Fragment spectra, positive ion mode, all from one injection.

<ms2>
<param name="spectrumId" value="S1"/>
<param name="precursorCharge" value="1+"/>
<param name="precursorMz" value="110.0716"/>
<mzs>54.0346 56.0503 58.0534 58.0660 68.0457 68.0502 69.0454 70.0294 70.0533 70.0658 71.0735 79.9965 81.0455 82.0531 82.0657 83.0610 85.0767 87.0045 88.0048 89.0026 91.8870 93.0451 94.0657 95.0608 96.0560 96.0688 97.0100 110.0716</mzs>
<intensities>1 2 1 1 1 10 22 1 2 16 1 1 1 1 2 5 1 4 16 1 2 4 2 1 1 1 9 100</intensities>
<ann>"C3H4N+ (loss of C2H4N2)" "C3H6N+ (loss of C2H2N2)" "" "" "" "C4H6N+ (loss of CH2N2)" "C3H5N2+ (loss of C2H3N)" "" "" "C4H8N+ (loss of CN2)" "" "" "C4H5N2+ (loss of CH3N)" "" "" "C4H7N2+ (loss of HCN)" "" "" "" "" "" "C5H5N2+ (loss of NH3)" "" "" "C4H6N3+ (loss of CH2)" "" "" "C5H8N3+ (precursor)"</ann>
</ms2>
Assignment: Composition C5H8N3+; not identified further. tR 7.3 min.

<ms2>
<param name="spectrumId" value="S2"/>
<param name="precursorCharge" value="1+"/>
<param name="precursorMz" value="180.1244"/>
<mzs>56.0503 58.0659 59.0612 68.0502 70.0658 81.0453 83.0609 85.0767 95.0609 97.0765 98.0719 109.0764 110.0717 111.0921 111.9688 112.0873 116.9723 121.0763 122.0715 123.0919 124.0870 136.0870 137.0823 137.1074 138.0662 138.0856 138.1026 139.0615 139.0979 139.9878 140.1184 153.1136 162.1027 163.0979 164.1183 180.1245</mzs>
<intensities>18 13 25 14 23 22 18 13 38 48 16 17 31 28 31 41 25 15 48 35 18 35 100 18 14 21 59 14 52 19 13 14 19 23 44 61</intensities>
<ann>"C3H6N+" "C3H8N+" "C2H7N2+" "C4H6N+" "C4H8N+" "C4H5N2+ (loss of C4H9N3)" "C4H7N2+ (loss of C4H7N3)" "C4H9N2+ (loss of C4H5N3)" "C5H7N2+ (loss of C3H7N3)" "C5H9N2+ (loss of C3H5N3)" "C4H8N3+ (loss of C4H6N2)" "C6H9N2+ (loss of C2H5N3)" "C5H8N3+ (loss of C3H6N2)" "C6H11N2+ (loss of C2H3N3)" "" "C5H10N3+ (loss of C3H4N2)" "" "C7H9N2+ (loss of CH5N3)" "C6H8N3+ (loss of C2H6N2)" "C7H11N2+ (loss of CH3N3)" "C6H10N3+ (loss of C2H4N2)" "C7H10N3+ (loss of CH4N2)" "C6H9N4+ (loss of C2H5N)" "" "" "" "C7H12N3+ (loss of CH2N2)" "" "C6H11N4+ (loss of C2H3N)" "" "C7H14N3+ (loss of CN2)" "C7H13N4+ (loss of HCN)" "" "C8H11N4+ (loss of NH3)" "" "C8H14N5+ (precursor)"</ann>
</ms2>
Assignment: Ion formula probably C8H14N5+. tR 7.8 min.

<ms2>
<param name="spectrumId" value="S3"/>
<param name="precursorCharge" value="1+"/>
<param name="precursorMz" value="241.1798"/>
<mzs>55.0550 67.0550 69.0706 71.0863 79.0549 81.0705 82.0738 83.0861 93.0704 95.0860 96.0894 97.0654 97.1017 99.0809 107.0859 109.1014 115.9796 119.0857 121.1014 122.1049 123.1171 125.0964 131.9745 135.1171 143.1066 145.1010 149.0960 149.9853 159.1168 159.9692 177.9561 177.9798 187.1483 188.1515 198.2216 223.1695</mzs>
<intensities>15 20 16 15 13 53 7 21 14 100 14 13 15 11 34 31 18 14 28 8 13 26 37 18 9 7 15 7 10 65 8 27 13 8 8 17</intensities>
<ann>"C4H7+" "C5H7+" "C5H9+" "C5H11+" "C6H7+" "C6H9+" "" "C6H11+" "C7H9+" "C7H11+" "" "C6H9O+" "C7H13+" "C6H11O+" "C8H11+" "C8H13+" "" "C9H11+" "C9H13+" "" "C9H15+" "C8H13O+" "" "C10H15+" "C8H15O2+ (loss of C6H10O)" "C11H13+ (loss of C3H12O3)" "" "" "C12H15+ (loss of C2H10O3)" "" "" "" "C14H19+ (loss of 3 H2O)" "" "" "C14H23O2+ (loss of H2O)"</ann>
</ms2>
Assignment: Composition C14H25O3+; not identified further. tR 4.2 min.

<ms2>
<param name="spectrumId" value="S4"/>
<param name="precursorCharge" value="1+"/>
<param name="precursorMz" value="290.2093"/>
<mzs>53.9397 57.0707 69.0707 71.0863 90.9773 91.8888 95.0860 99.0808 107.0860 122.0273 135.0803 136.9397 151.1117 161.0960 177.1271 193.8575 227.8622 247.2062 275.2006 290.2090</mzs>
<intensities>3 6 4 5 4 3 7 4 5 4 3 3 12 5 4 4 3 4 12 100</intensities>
<ann>"" "C4H9+" "C5H9+" "C5H11+" "" "" "C7H11+" "C6H11O+" "C8H11+" "" "C9H11O+" "" "C10H15O+" "" "C12H17O+" "" "" "" "" "C16H29NNaO2+ (precursor)"</ann>
</ms2>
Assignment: Composition C16H29NNaO2+; not identified further. This ion alone may not settle the call. tR 4.7 min.

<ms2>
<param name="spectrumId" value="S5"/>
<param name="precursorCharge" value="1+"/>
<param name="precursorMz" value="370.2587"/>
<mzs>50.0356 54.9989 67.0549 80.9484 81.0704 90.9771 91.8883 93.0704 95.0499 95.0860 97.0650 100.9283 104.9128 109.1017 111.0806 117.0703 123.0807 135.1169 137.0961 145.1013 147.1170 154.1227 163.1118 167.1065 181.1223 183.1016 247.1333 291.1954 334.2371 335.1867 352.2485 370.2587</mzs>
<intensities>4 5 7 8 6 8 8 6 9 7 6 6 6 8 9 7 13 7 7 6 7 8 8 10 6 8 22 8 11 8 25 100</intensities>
<ann>"" "" "C5H7+" "" "C6H9+" "" "" "C7H9+" "C6H7O+" "C7H11+" "C6H9O+" "" "" "C8H13+" "C7H11O+" "C9H9+" "C8H11O+" "C10H15+" "C9H13O+" "C11H13+" "C11H15+" "C9H16NO+" "C11H15O+" "C10H15O2+" "C11H17O2+" "C10H15O3+" "" "C18H27O3+ (loss of C2H9NO2)" "" "" "C20H34NO4+ (loss of H2O)" "C20H36NO5+ (precursor)"</ann>
</ms2>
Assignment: Composition C20H36NO5+; not identified further. tR 4.3 min.

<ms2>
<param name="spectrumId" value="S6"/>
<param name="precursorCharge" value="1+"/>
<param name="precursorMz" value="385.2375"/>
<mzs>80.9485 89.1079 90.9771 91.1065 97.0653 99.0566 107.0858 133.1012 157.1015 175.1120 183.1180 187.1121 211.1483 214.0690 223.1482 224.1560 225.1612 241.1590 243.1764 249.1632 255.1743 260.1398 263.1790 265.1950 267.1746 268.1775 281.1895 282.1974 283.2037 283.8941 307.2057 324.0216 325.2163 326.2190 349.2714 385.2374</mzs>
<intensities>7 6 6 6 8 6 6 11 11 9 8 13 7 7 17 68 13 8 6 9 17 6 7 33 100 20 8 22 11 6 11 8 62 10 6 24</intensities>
<ann>"" "" "" "" "C6H9O+" "" "C8H11+" "C10H13+" "C12H13+" "C12H15O+" "C14H15+" "C13H15O+" "C16H19+" "" "C17H19+" "C17H20+•" "" "C17H21O+" "" "" "C18H23O+" "" "" "C20H25+" "C19H23O+" "" "" "" "" "" "C22H27O+ (loss of C2H6O3)" "" "C22H29O2+ (loss of C2H4O2)" "" "" "C24H33O4+ (precursor)"</ann>
</ms2>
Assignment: Ion C24H33O4+, likely [M+H]+ of C24H32O4; structure open. tR 5.1 min.
Ranked candidates for C24H32O4 [M+H]+: Megestrol acetate, CC(=O)OC1(C(C)=O)CCC2C3C=C(C)C4=CC(=O)CCC4(C)C3CCC21C 0.22; CC(=O)OC1CC2C3C=C(C)C4=CC(=O)CCC4(C)C3CCC2(C)C1C(C)=O 0.07; CC(=O)OC1(C(C)=O)CC(C)C2C3C=C(C)C4=CC(=O)CCC4C3CCC21C 0.05; not listed 0.66

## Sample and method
Organism: Homo sapiens
Instrument: Q Exactive
Study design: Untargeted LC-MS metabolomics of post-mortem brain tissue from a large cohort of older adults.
Material: brain tissue
Data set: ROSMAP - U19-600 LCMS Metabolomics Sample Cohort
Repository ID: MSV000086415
